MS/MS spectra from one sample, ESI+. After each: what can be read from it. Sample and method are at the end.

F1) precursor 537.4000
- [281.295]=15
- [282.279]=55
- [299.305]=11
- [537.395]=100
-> No confident match or formula. Retention 1306 s.

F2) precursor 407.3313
- [79.990]=4
- [81.070]=23 "C6H9+"
- [83.086]=54 "C6H11+"
- [93.070]=5 "C7H9+"
- [95.086]=13 "C7H11+"
- [109.101]=6 "C8H13+"
- [121.101]=8 "C9H13+"
- [123.117]=4 "C9H15+"
- [123.943]=4
- [125.133]=17 "C9H17+"
- [131.086]=4
- [145.102]=5
- [155.086]=55 "C12H11+"
- [157.102]=57 "C12H13+"
- [159.810]=4
- [169.100]=7 "C13H13+"
- [171.118]=4
- [181.101]=4 "C14H13+"
- [183.117]=17 "C14H15+"
- [195.117]=44 "C15H15+"
- [197.133]=24 "C15H17+"
- [207.118]=5 "C16H15+"
- [209.132]=38 "C16H17+"
- [211.148]=9 "C16H19+"
- [221.132]=7 "C17H17+"
- [223.149]=14 "C17H19+"
- [235.149]=7 "C18H19+"
- [237.163]=6 "C18H21+"
- [249.164]=33 "C19H21+"
- [250.171]=5
- [251.179]=100 "C19H23+"
- [305.225]=4
- [321.695]=4
- [335.273]=5 "C25H35+ (loss of C4H8O)"
- [375.305]=31 "C28H39+ (loss of CH4O)"
- [407.332]=19 "C29H43O+ precursor"
-> Composition C29H43O+; not identified further. (p = 1.00). Retention 1281 s.
Chance of each structure for C29H46O3 [M+H-2H2O]+: COC1C=C2C(=CCC3(C)C2CCC3C(C)C=CC(C)C(C)C)C2(C)CCC(O)CC12O, p=0.12; COC1C2=C3CCC(C(C)C=CC(C)C(C)C)C3(C)CCC2C2(C)CCC(O)CC23OC13, p=0.04; other, p=0.84

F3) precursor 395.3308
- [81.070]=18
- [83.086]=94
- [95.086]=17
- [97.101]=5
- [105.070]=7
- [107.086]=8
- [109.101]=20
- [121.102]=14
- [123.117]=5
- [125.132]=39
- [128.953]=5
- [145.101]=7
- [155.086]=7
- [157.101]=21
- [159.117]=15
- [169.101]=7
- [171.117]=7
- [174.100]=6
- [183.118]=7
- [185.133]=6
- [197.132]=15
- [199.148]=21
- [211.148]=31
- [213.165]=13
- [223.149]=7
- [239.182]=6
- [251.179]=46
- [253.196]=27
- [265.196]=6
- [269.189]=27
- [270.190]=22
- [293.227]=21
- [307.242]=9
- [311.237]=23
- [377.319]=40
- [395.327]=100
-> Not annotated. Retention 1274 s.

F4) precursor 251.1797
- [155.086]=12 "C12H11+ (loss of C7H12)"
- [157.101]=15 "C12H13+ (loss of C7H10)"
- [169.102]=3 "C13H13+ (loss of C6H10)"
- [181.101]=4 "C14H13+ (loss of C5H10)"
- [183.117]=9 "C14H15+ (loss of C5H8)"
- [195.117]=55 "C15H15+ (loss of C4H8)"
- [196.125]=4
- [209.133]=18 "C16H17+ (loss of C3H6)"
- [223.149]=5 "C17H19+ (loss of C2H4)"
- [236.157]=4
- [251.180]=100 "C19H23+ precursor"
-> Composition C19H23+; not identified further. Possibly formed in the source. (p = 0.99). Retention 1242 s.

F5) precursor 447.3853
- [82.989]=7
- [139.075]=36 "C8H11O2+"
- [151.075]=9 "C9H11O2+"
- [167.070]=100 "C9H11O3+"
- [177.091]=11 "C11H13O2+"
- [191.107]=12 "C12H15O2+"
- [429.372]=11 "C29H49O2+ (loss of H2O)"
- [447.383]=14 "C29H51O3+ precursor"
-> Best ion formula, uncertain: C29H51O3+. (p = 0.71). Retention 1296 s.

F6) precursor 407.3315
- [81.070]=8 "C6H9+"
- [83.086]=24 "C6H11+"
- [95.086]=8 "C7H11+"
- [109.101]=9 "C8H13+"
- [121.101]=6 "C9H13+"
- [125.133]=9 "C9H17+"
- [155.086]=36 "C12H11+"
- [157.102]=32 "C12H13+"
- [169.101]=6 "C13H13+"
- [171.117]=5 "C13H15+"
- [181.101]=7 "C14H13+"
- [183.117]=11 "C14H15+"
- [195.117]=26 "C15H15+"
- [197.133]=19 "C15H17+"
- [209.133]=30 "C16H17+"
- [211.148]=6 "C16H19+"
- [221.133]=9 "C17H17+"
- [223.148]=7 "C17H19+"
- [235.149]=7 "C18H19+"
- [237.165]=7 "C18H21+"
- [249.164]=17 "C19H21+"
- [251.180]=100 "C19H23+"
- [281.190]=3
- [291.211]=6 "C22H27+"
- [305.227]=6 "C23H29+"
- [375.305]=20 "C28H39+ (loss of CH4O)"
- [407.331]=8 "C29H43O+ precursor"
-> Composition C29H43O+; not identified further. (p = 1.00). Retention 1239 s.
Chance of each structure for C29H46O3 [M+H-2H2O]+: COC1C=C2C(=CCC3(C)C2CCC3C(C)C=CC(C)C(C)C)C2(C)CCC(O)CC12O, p=0.13; COC1C2=C3CCC(C(C)C=CC(C)C(C)C)C3(C)CCC2C2(C)CCC(O)CC23OC13, p=0.04; other, p=0.83

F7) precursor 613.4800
- [79.054]=6 "C6H7+"
- [81.070]=33 "C6H9+"
- [91.055]=7 "C7H7+"
- [93.070]=26 "C7H9+"
- [95.086]=47 "C7H11+"
- [97.102]=7 "C7H13+"
- [105.070]=27 "C8H9+"
- [107.086]=27 "C8H11+"
- [109.101]=12 "C8H13+"
- [119.086]=42 "C9H11+"
- [121.101]=34 "C9H13+"
- [123.117]=10 "C9H15+"
- [131.086]=18 "C10H11+"
- [133.101]=26 "C10H13+"
- [135.117]=30 "C10H15+"
- [143.085]=6 "C11H11+"
- [145.101]=28 "C11H13+"
- [147.117]=29 "C11H15+"
- [149.132]=22 "C11H17+"
- [159.117]=13 "C12H15+"
- [161.133]=35 "C12H17+"
- [171.117]=10 "C13H15+"
- [173.133]=20 "C13H17+"
- [175.149]=10 "C13H19+"
- [185.133]=13 "C14H17+"
- [187.148]=6 "C14H19+"
- [199.148]=8 "C15H19+"
- [213.165]=6 "C16H21+"
- [241.195]=25 "C18H25+"
- [259.206]=51 "C18H27O+"
- [333.241]=12 "C21H33O3+"
- [335.260]=6 "C21H35O3+"
- [337.276]=38
- [521.434]=11 "C36H57O2+ (loss of C3H8O3)"
- [595.477]=6
- [613.486]=100 "C39H65O5+ precursor"
-> Composition C39H65O5+; not identified further. Likely class: Glycerolipids. (p = 1.00). Retention 1231 s.

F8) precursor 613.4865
- [79.054]=22 "C6H7+"
- [81.070]=69 "C6H9+"
- [83.085]=8 "C6H11+"
- [91.054]=11 "C7H7+"
- [93.070]=38 "C7H9+"
- [95.086]=50 "C7H11+"
- [97.101]=7 "C7H13+"
- [99.081]=6 "C6H11O+"
- [105.070]=29 "C8H9+"
- [107.086]=28 "C8H11+"
- [109.101]=30 "C8H13+"
- [119.085]=39 "C9H11+"
- [121.101]=38 "C9H13+"
- [123.117]=11 "C9H15+"
- [126.025]=7
- [131.085]=13 "C10H11+"
- [133.101]=33 "C10H13+"
- [135.117]=22 "C10H15+"
- [143.086]=7 "C11H11+"
- [145.101]=36 "C11H13+"
- [147.117]=53 "C11H15+"
- [149.133]=10 "C11H17+"
- [157.101]=11 "C12H13+"
- [159.117]=28 "C12H15+"
- [161.133]=25 "C12H17+"
- [163.149]=6 "C12H19+"
- [171.117]=9 "C13H15+"
- [173.133]=9 "C13H17+"
- [175.148]=13 "C13H19+"
- [241.196]=12 "C18H25+"
- [259.206]=35 "C18H27O+"
- [333.242]=9 "C21H33O3+"
- [337.274]=36 "C21H37O3+"
- [340.328]=6
- [595.469]=21 "C39H63O4+ (loss of H2O)"
- [613.487]=100 "C39H65O5+ precursor"
-> Composition C39H65O5+; not identified further. (p = 1.00). Retention 1231 s.

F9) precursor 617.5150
- [79.055]=17 "C6H7+"
- [81.070]=51 "C6H9+"
- [83.086]=17 "C6H11+"
- [91.054]=9 "C7H7+"
- [93.070]=29 "C7H9+"
- [95.086]=50 "C7H11+"
- [97.101]=15 "C7H13+"
- [105.070]=13 "C8H9+"
- [107.086]=29 "C8H11+"
- [109.101]=29 "C8H13+"
- [119.086]=15 "C9H11+"
- [121.101]=32 "C9H13+"
- [123.117]=14 "C9H15+"
- [131.086]=14 "C10H11+"
- [133.101]=14 "C10H13+"
- [135.117]=30 "C10H15+"
- [137.133]=10 "C10H17+"
- [145.101]=10 "C11H13+"
- [147.117]=8 "C11H15+"
- [149.133]=17 "C11H17+"
- [151.148]=6 "C11H19+"
- [159.117]=12 "C12H15+"
- [161.133]=8 "C12H17+"
- [163.148]=13 "C12H19+"
- [173.132]=13 "C13H17+"
- [175.149]=6 "C13H19+"
- [177.164]=8 "C13H21+"
- [187.149]=10 "C14H19+"
- [243.211]=23 "C18H27+"
- [261.221]=43 "C18H29O+"
- [317.248]=8 "C21H33O2+"
- [335.258]=38 "C21H35O3+"
- [339.290]=68 "C21H39O3+"
- [525.468]=10 "C36H61O2+ (loss of C3H8O3)"
- [599.505]=30 "C39H67O4+ (loss of H2O)"
- [617.516]=100 "C39H69O5+ precursor"
-> Best ion formula, uncertain: C39H69O5+. (p = 0.70). Retention 1261 s.

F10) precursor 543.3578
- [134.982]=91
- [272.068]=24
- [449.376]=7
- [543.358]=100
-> Unassigned. Retention 1236 s.

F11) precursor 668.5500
- [79.055]=4 "C6H7+"
- [81.070]=51 "C6H9+"
- [83.086]=9 "C6H11+"
- [85.101]=7 "C6H13+"
- [93.070]=9 "C7H9+"
- [95.086]=53 "C7H11+"
- [96.979]=4
- [97.101]=16 "C7H13+"
- [107.086]=20 "C8H11+"
- [109.101]=25 "C8H13+"
- [115.922]=5
- [121.101]=10 "C9H13+"
- [123.116]=6 "C9H15+"
- [125.097]=11 "C8H13O+"
- [135.118]=5 "C10H15+"
- [147.117]=6 "C11H15+"
- [149.133]=6 "C11H17+"
- [151.110]=5
- [155.143]=25 "C10H19O+"
- [163.148]=5 "C12H19+"
- [189.094]=4
- [337.275]=100 "C21H37O3+"
- [339.290]=48 "C21H39O3+"
- [341.304]=6 "C21H41O3+"
- [369.267]=7
- [371.279]=37 "C21H39O5+"
- [502.338]=5
- [541.670]=5
- [615.021]=5
- [633.509]=63 "C39H69O6+ (loss of H2O + NH3)"
-> Best formula C39H70O7 as [M+NH4]+; not identified further. Retention 1277 s.

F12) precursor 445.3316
- [81.070]=21 "C6H9+"
- [83.086]=32 "C6H11+"
- [93.070]=12 "C7H9+"
- [95.085]=17 "C7H11+"
- [105.070]=7 "C8H9+"
- [107.086]=20 "C8H11+"
- [109.065]=6 "C7H9O+"
- [109.101]=8 "C8H13+"
- [119.085]=8 "C9H11+"
- [121.101]=10 "C9H13+"
- [123.117]=7 "C9H15+"
- [125.133]=11 "C9H17+"
- [131.086]=9 "C10H11+"
- [133.101]=17 "C10H13+"
- [135.117]=7 "C10H15+"
- [143.086]=9 "C11H11+"
- [145.101]=18 "C11H13+"
- [147.117]=13 "C11H15+"
- [149.133]=9 "C11H17+"
- [157.101]=8 "C12H13+"
- [159.117]=10 "C12H15+"
- [163.111]=6 "C11H15O+"
- [171.116]=4
- [173.133]=4
- [185.133]=10 "C14H17+"
- [213.164]=4
- [239.180]=13 "C18H23+"
- [269.190]=6 "C19H25O+"
- [285.185]=9 "C19H25O2+"
- [327.268]=9 "C23H35O+"
- [343.264]=100 "C23H35O2+"
- [393.315]=17
- [401.304]=10 "C26H41O3+ (loss of C2H4O)"
- [409.310]=14 "C28H41O2+ (loss of 2 H2O)"
- [427.321]=52 "C28H43O3+ (loss of H2O)"
- [445.329]=14 "C28H45O4+ precursor"
-> Composition C28H45O4+; not identified further. (p = 0.93). Retention 1272 s.

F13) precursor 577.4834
- [79.054]=6 "C6H7+"
- [81.070]=19 "C6H9+"
- [83.086]=8 "C6H11+"
- [93.070]=24 "C7H9+"
- [95.086]=18 "C7H11+"
- [97.102]=5 "C7H13+"
- [99.081]=12 "C6H11O+"
- [105.070]=4 "C8H9+"
- [107.086]=7 "C8H11+"
- [109.101]=14 "C8H13+"
- [121.101]=18 "C9H13+"
- [133.101]=6 "C10H13+"
- [135.117]=13 "C10H15+"
- [137.096]=7 "C9H13O+"
- [139.112]=14 "C9H15O+"
- [149.133]=4
- [151.112]=13 "C10H15O+"
- [157.100]=4
- [161.133]=5 "C12H17+"
- [162.871]=3
- [163.114]=3
- [173.133]=4 "C13H17+"
- [203.127]=4
- [207.138]=4
- [221.155]=4
- [277.216]=95 "C18H29O2+"
- [295.227]=100 "C18H31O3+"
- [460.318]=13
- [490.333]=17
- [517.697]=4
- [536.333]=32
- [559.474]=4
- [577.483]=50 "C36H65O5+ precursor"
-> Composition C36H65O5+; not identified further. Another ion of the same compound would help confirm this. (p = 0.91). Retention 1270 s.

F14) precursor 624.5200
- [79.055]=12 "C6H7+"
- [81.070]=29 "C6H9+"
- [83.086]=5 "C6H11+"
- [85.101]=4
- [91.054]=11 "C7H7+"
- [93.070]=25 "C7H9+"
- [95.086]=29 "C7H11+"
- [97.101]=5 "C7H13+"
- [99.081]=5 "C6H11O+"
- [105.070]=11 "C8H9+"
- [107.086]=14 "C8H11+"
- [109.101]=19 "C8H13+"
- [111.080]=3
- [119.086]=13 "C9H11+"
- [121.101]=21 "C9H13+"
- [133.101]=13 "C10H13+"
- [133.997]=3
- [135.117]=21 "C10H15+"
- [145.101]=5 "C11H13+"
- [147.117]=12 "C11H15+"
- [149.133]=6 "C11H17+"
- [151.112]=19 "C10H15O+"
- [161.133]=16 "C12H17+"
- [171.117]=3
- [179.143]=39 "C12H19O+"
- [185.133]=3
- [231.211]=5 "C17H27+"
- [259.206]=6 "C18H27O+"
- [277.216]=68 "C18H29O2+"
- [313.273]=63 "C19H37O3+"
- [351.216]=3
- [351.254]=26 "C21H35O4+"
- [589.483]=100 "C37H65O5+ (loss of H2O + NH3)"
-> C37H70NO6+; most likely C37H66O6 as [M+NH4]+. No structure assigned. Likely class: Glycerolipids. (p = 0.99). Retention 1268 s.

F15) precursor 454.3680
- [81.070]=2 "C6H9+"
- [83.086]=10 "C6H11+"
- [93.070]=1 "C7H9+"
- [95.085]=2 "C7H11+"
- [105.070]=1 "C8H9+"
- [107.086]=2 "C8H11+"
- [109.101]=3 "C8H13+"
- [125.133]=10 "C9H17+"
- [126.128]=1 "C8H16N+"
- [131.085]=1 "C10H11+"
- [135.117]=3 "C10H15+"
- [143.085]=1 "C11H11+"
- [145.101]=6 "C11H13+"
- [147.117]=2 "C11H15+"
- [149.133]=1 "C11H17+"
- [155.085]=1 "C12H11+"
- [157.102]=6 "C12H13+"
- [159.117]=7 "C12H15+"
- [161.132]=1 "C12H17+"
- [171.117]=2 "C13H15+"
- [173.133]=1 "C13H17+"
- [185.133]=2 "C14H17+"
- [199.148]=3 "C15H19+"
- [201.164]=1 "C15H21+"
- [211.149]=2 "C16H19+"
- [253.195]=10 "C19H25+"
- [271.207]=1 "C19H27O+"
- [295.242]=1 "C22H31+"
- [309.256]=2 "C23H33+"
- [363.305]=1 "C27H39+ (loss of C3H9NO2)"
- [377.321]=19 "C28H41+ (loss of C2H7NO2)"
- [379.337]=11 "C28H43+ (loss of C2H5NO2)"
- [395.332]=4 "C28H43O+ (loss of C2H5NO)"
- [426.371]=1 "C29H48NO+ (loss of CO)"
- [436.357]=4 "C30H46NO+ (loss of H2O)"
- [454.368]=100 "C30H48NO2+ precursor"
-> Best ion formula, uncertain: C30H48NO2+. (p = 0.78). Retention 1269 s.

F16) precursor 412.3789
- [86.097]=17 "C5H12N+"
- [104.107]=7 "C5H14NO+"
- [128.107]=44 "C7H14NO+"
- [146.118]=100 "C7H16NO2+"
-> C25H50NO3+; most likely C25H49NO3 as [M+H]+. No structure assigned. Likely class: Fatty Acyls. (p = 0.96). Retention 1233 s.

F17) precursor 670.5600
- [81.070]=27 "C6H9+"
- [83.086]=11 "C6H11+"
- [85.101]=12 "C6H13+"
- [93.070]=4 "C7H9+"
- [95.086]=30 "C7H11+"
- [97.101]=17 "C7H13+"
- [107.086]=4 "C8H11+"
- [109.101]=13 "C8H13+"
- [121.101]=9 "C9H13+"
- [125.096]=12 "C8H13O+"
- [135.116]=5 "C10H15+"
- [137.133]=4
- [155.143]=28 "C10H19O+"
- [229.180]=4
- [265.253]=3
- [339.289]=100 "C21H39O3+"
- [371.280]=33 "C21H39O5+"
- [635.524]=60 "C39H71O6+ (loss of H2O + NH3)"
-> C39H76NO7+; most likely C39H72O7 as [M+NH4]+. No structure assigned. Likely class: Glycerolipids. (p = 0.99). Retention 1305 s.

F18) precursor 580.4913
- [90.055]=6
- [93.097]=4
- [107.085]=9 "C8H11+"
- [119.085]=6 "C9H11+"
- [121.101]=7 "C9H13+"
- [133.101]=5 "C10H13+"
- [145.101]=7 "C11H13+"
- [149.096]=47 "C10H13O+"
- [161.133]=6 "C12H17+"
- [165.091]=5 "C10H13O2+"
- [175.112]=5 "C12H15O+"
- [187.148]=7 "C14H19+"
- [191.107]=27 "C12H15O2+"
- [199.147]=5 "C15H19+"
- [201.164]=24 "C15H21+"
- [215.143]=20 "C15H19O+"
- [219.102]=9 "C13H15O3+"
- [229.159]=68 "C16H21O+"
- [247.169]=53 "C16H23O2+"
- [249.186]=5 "C16H25O2+"
- [257.153]=31 "C17H21O2+"
- [262.252]=19 "C18H32N+"
- [275.164]=100 "C17H23O3+"
- [282.277]=5
- [283.282]=6
- [293.175]=35 "C17H25O4+"
- [311.183]=20
- [325.293]=8
- [412.490]=5
- [470.111]=5
- [477.923]=5
- [517.461]=74 "C34H61O3+ (loss of CH5NO2)"
- [549.080]=5
-> C35H66NO5+; most likely C35H62O5 as [M+NH4]+. No structure assigned. (p = 0.96). Retention 1293 s.

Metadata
Sample origin: Fusarium culmorum
Acquired on: Q-Exactive
Preparation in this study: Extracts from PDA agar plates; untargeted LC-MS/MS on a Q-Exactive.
Treatment: monoculture
Medium: PDA agar
Project: Fusarium - Serratia Interaction
